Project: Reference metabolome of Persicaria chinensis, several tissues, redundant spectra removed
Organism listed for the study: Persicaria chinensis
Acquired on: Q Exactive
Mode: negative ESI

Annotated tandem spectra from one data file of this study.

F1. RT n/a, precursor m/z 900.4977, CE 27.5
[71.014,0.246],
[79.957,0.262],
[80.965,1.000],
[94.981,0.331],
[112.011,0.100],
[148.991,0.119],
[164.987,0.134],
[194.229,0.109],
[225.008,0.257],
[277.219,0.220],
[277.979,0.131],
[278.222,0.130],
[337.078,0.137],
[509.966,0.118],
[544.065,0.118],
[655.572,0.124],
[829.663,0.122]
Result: Unassigned.

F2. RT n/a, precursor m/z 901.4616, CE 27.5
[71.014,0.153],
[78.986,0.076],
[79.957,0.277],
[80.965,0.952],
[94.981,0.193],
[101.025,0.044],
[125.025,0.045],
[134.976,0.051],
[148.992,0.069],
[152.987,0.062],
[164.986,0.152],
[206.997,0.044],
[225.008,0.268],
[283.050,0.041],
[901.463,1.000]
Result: Unknown.

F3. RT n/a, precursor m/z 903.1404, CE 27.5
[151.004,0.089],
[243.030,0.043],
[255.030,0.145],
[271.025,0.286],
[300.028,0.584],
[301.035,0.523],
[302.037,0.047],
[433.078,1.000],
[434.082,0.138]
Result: Not annotated.

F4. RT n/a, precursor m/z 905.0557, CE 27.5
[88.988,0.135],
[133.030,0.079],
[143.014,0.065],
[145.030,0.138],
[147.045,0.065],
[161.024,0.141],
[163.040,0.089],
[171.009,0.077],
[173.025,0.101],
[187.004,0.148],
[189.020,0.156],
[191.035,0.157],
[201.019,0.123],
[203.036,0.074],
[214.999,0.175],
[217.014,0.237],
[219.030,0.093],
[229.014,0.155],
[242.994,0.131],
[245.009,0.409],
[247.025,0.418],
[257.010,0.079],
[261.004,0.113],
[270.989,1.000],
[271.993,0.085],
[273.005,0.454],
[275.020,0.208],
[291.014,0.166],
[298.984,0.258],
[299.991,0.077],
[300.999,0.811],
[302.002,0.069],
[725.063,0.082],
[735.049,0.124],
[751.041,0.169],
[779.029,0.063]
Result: Unassigned.

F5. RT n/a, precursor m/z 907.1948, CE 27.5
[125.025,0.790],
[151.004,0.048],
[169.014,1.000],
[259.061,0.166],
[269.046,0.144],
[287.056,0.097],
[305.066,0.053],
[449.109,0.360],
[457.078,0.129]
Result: Likely formula C43H40O22 ([M-H]-, ion C43H39O22-). (p = 0.96).
Assigned peaks: m/z 125.025 C6H5O3-; m/z 169.014 C7H5O5-; m/z 259.061 C14H11O5-; m/z 269.046 C15H9O5-; m/z 287.056 C15H11O6-; m/z 305.066 C15H13O7-; m/z 449.109 C21H21O11-; m/z 457.078 C22H17O11-

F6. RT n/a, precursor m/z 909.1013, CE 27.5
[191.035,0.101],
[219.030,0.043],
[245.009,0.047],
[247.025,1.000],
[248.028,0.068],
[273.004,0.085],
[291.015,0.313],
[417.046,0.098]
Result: Likely formula C40H30O25 ([M-H]-, ion C40H29O25-). (p = 0.98).
Assigned peaks: m/z 191.035 C10H7O4-; m/z 219.030 C11H7O5-; m/z 247.025 C12H7O6-; m/z 291.015 C13H7O8-; m/z 417.046 C19H13O11-

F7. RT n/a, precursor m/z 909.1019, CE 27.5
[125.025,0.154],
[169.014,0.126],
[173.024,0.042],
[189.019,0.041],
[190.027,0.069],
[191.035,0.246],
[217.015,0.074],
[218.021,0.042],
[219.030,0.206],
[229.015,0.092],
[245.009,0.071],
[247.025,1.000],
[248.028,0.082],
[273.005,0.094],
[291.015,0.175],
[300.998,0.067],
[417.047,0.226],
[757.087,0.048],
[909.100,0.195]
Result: Likely formula C40H30O25 ([M-H]-, ion C40H29O25-). Likely class: Saccharolipids. (p = 0.99).
Assigned peaks: m/z 125.025 C6H5O3-; m/z 169.014 C7H5O5-; m/z 191.035 C10H7O4-; m/z 219.030 C11H7O5-; m/z 247.025 C12H7O6-; m/z 291.015 C13H7O8-; m/z 417.047 C19H13O11-; m/z 909.100 precursor

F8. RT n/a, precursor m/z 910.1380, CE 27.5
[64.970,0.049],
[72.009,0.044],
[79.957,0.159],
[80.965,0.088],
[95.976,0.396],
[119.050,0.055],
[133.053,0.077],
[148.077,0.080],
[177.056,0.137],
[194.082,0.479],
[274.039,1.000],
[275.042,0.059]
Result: No confident match or formula.

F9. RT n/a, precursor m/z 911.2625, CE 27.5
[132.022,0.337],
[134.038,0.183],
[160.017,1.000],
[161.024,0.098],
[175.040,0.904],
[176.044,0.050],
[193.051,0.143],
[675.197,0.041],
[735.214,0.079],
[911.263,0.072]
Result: Likely formula C44H48O21 ([M-H]-, ion C44H47O21-). (p = 0.98).
Assigned peaks: m/z 134.038 C8H6O2-•; m/z 161.024 C9H5O3-; m/z 175.040 C10H7O3-; m/z 193.051 C10H9O4-; m/z 735.214 C34H39O18-; m/z 911.263 precursor

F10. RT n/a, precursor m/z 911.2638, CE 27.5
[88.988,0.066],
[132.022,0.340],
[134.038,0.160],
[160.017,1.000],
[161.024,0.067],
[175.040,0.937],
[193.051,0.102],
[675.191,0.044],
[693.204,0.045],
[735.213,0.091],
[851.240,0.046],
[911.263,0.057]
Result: Likely formula C44H48O21 ([M-H]-, ion C44H47O21-). (p = 0.98).
Assigned peaks: m/z 88.988 C2HO4-; m/z 134.038 C8H6O2-•; m/z 161.024 C9H5O3-; m/z 175.040 C10H7O3-; m/z 193.051 C10H9O4-; m/z 693.204 C32H37O17-; m/z 735.213 C34H39O18-; m/z 851.240 C42H43O19- (C2H4O2 lost); m/z 911.263 precursor

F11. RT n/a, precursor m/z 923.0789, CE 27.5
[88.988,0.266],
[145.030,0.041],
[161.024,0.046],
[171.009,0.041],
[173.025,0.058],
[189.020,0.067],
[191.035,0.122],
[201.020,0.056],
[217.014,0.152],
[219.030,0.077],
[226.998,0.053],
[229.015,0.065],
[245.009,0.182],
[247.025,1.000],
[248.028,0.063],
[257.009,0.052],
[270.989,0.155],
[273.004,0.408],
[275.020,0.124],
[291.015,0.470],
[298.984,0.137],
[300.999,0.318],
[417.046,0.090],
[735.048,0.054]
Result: Likely formula C40H28O26 ([M-H]-, ion C40H27O26-). (p = 0.92).
Assigned peaks: m/z 88.988 C2HO4-; m/z 145.030 C9H5O2-; m/z 161.024 C9H5O3-; m/z 191.035 C10H7O4-; m/z 219.030 C11H7O5-; m/z 247.025 C12H7O6-; m/z 275.020 C13H7O7-; m/z 291.015 C13H7O8-; m/z 417.046 C19H13O11-; m/z 735.048 C33H19O20-

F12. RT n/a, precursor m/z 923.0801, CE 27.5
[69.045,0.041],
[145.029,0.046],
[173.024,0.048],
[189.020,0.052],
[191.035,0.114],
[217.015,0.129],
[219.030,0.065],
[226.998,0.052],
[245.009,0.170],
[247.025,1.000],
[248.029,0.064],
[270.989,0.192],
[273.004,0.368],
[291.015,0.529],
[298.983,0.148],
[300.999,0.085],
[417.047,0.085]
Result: Likely formula C40H28O26 ([M-H]-, ion C40H27O26-). (p = 0.92).
Assigned peaks: m/z 145.029 C9H5O2-; m/z 191.035 C10H7O4-; m/z 219.030 C11H7O5-; m/z 247.025 C12H7O6-; m/z 291.015 C13H7O8-; m/z 417.047 C19H13O11-

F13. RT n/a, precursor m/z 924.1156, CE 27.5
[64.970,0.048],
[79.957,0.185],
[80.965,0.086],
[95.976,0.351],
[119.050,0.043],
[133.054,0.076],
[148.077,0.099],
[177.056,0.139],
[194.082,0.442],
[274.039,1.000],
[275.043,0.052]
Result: Unknown.

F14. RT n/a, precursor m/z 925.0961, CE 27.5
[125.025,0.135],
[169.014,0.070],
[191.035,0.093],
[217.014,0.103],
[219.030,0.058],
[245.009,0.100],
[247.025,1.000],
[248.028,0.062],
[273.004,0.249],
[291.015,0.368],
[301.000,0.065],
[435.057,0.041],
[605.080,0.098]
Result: Likely formula C40H30O26 ([M-H]-, ion C40H29O26-). (p = 0.92).
Chance of each structure for C40H30O26 [M-H]-: O=C(OC1OC2COC(=O)c3cc(O)c(O)c(O)c3-c3c(cc(O)c(O)c3O)C(=O)OC3C2OC(=O)C2(O)CC(O)C4(O)Oc5c(O)c(O)cc(c5C24)C(=O)OC13)c1cc(O)c(O)c(O)c1: 0.21; O=C1OCC2OC(OC(=O)c3cc(O)c(O)c(O)c3)C(O)C(OC(=O)c3cc(O)c(O)c4c3C3C1=CC(O)C(O)(O4)C3(O)O)C2OC(=O)C1CC(=O)c2oc(=O)c3cc(O)c(O)c(O)c3c21 (in silico): 0.03; none of these: 0.76
Assigned peaks: m/z 125.025 C6H5O3-; m/z 169.014 C7H5O5-; m/z 191.035 C10H7O4-; m/z 219.030 C11H7O5-; m/z 247.025 C12H7O6-; m/z 291.015 C13H7O8-; m/z 435.057 C19H15O12-; m/z 605.080 C26H21O17-

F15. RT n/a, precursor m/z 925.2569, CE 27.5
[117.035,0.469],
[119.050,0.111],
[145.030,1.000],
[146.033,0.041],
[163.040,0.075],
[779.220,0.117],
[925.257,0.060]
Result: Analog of Myricadenin A (O=C(C=Cc1ccc(O)cc1)OCC1OC(OC2(CO)OC(CO)C(OC(=O)C=Cc3ccc(O)cc3)C2O)C(OC(=O)C=Cc2ccc(O)cc2)C(O)C1O); mass difference +146.0368, +C9H6O2. That gives C48H46O19 ([M-H]-). The link is tentative.
Assigned peaks: m/z 117.035 C8H5O-; m/z 119.050 C8H7O-; m/z 145.030 C9H5O2-; m/z 163.040 C9H7O3-; m/z 779.220 C39H39O17-; m/z 925.257 precursor

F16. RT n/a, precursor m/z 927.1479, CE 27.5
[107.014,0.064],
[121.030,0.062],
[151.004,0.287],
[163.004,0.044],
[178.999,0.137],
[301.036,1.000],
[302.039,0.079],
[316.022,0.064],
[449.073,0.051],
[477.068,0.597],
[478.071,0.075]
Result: No confident match or formula.

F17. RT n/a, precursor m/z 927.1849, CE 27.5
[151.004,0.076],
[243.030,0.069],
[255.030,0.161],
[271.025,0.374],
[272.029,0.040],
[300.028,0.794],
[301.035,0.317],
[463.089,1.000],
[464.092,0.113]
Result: Composition C42H39O24-; not identified further. (p = 1.00).
Assigned peaks: m/z 243.030 C13H7O5-; m/z 300.028 C15H8O7-•; m/z 463.089 C21H19O12-

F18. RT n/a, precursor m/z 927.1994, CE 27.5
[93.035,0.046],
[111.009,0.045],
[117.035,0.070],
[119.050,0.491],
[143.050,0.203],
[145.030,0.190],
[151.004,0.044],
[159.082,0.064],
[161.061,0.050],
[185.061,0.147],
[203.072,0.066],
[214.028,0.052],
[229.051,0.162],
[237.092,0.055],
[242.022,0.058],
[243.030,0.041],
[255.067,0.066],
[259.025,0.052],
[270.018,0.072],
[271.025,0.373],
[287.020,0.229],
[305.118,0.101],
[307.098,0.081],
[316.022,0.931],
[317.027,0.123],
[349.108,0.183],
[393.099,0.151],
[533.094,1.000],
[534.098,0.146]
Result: Unknown.
